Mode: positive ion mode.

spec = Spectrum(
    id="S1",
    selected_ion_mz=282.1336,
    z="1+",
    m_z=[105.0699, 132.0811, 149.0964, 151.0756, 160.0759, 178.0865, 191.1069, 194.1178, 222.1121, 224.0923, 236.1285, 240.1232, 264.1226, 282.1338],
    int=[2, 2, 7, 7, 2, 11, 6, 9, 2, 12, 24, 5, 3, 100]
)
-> C14H20NO5+; most likely C14H19NO5 as [M+H]+. No structure assigned. Class: Carboxylic acids and derivatives. Estimated probability 0.96. It comes off at 42 s.
Ranked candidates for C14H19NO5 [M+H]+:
  CC(=O)C=CC=C(C)C1CNC(C(=O)O)C1CC(=O)O (in silico) 0.22
  not listed 0.78

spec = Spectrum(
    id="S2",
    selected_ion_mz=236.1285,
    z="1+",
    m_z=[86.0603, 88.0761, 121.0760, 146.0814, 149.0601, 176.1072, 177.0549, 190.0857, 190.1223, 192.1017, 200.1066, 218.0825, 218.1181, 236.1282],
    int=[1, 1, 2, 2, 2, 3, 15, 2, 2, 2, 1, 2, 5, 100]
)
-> Assigned ions: 218.1181 C13H16NO2+, 177.0549 C10H9O3+. Ion formula C13H18NO3+; adduct and structure open. Estimated probability 0.99. It comes off at 41 s.

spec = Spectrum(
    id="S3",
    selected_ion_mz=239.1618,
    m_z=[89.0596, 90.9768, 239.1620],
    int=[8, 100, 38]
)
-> No confident match or formula. It comes off at 36 s.

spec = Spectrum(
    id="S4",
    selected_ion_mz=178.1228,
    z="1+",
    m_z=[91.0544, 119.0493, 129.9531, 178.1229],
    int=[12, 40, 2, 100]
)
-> Main product ions: 119.0493 C8H7O+, 91.0544 C7H7+. Ion formula C11H16NO+; adduct and structure open. Estimated probability 1.00. It comes off at 32 s.

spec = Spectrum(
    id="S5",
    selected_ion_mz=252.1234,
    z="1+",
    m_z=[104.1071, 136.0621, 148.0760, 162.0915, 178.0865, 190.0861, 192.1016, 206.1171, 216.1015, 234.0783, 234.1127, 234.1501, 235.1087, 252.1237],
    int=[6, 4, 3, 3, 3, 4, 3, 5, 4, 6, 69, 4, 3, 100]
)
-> C13H18NO4+; most likely C13H17NO4 as [M+H]+. No structure assigned. Estimated probability 0.91. It comes off at 42 s.

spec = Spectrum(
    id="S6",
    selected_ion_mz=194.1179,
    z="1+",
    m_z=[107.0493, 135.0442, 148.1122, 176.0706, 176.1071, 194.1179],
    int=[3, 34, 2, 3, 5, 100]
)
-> Assigned ions: 176.1071 C11H14NO+, 135.0442 C8H7O2+. Ion formula C11H16NO2+; adduct and structure open. Estimated probability 1.00. It comes off at 42 s.

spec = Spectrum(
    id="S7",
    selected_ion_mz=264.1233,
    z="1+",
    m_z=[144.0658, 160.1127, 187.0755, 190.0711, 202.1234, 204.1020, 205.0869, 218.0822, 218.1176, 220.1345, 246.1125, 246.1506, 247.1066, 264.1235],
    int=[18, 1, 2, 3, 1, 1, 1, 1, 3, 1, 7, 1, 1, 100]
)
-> C14H18NO4+; most likely C14H17NO4 as [M+H]+. No structure assigned. Estimated probability 0.74. It comes off at 41 s.
Ranked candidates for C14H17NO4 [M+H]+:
  2-morpholin-4-yl-4-oxo-4-phenylbutanoic acid, O=C(CC(C(=O)O)N1CCOCC1)c1ccccc1 0.15
  not listed 0.85

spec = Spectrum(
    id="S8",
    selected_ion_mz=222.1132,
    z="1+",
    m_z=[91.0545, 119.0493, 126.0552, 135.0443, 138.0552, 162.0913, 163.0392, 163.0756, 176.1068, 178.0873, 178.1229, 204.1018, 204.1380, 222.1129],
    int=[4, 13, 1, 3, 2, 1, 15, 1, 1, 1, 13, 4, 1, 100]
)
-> Main product ions: 204.1018 C12H14NO2+, 178.1229 C11H16NO+, 163.0392 C9H7O3+, 135.0443 C8H7O2+, 119.0493 C8H7O+, 91.0545 C7H7+. Ion formula C12H16NO3+; adduct and structure open. Estimated probability 1.00. It comes off at 39 s.

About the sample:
Source given for the study: environmental samples
Acquired on: Q-Exactive
Preparation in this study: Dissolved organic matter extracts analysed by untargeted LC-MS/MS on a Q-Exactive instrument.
Method: Q-Exactive LC-MS/MS
Material: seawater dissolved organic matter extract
Study: DOM Scripps Pier - 02162016
Keywords: dissolved organic matter, metabolomics, non-targted LC-MS/MS
Accession: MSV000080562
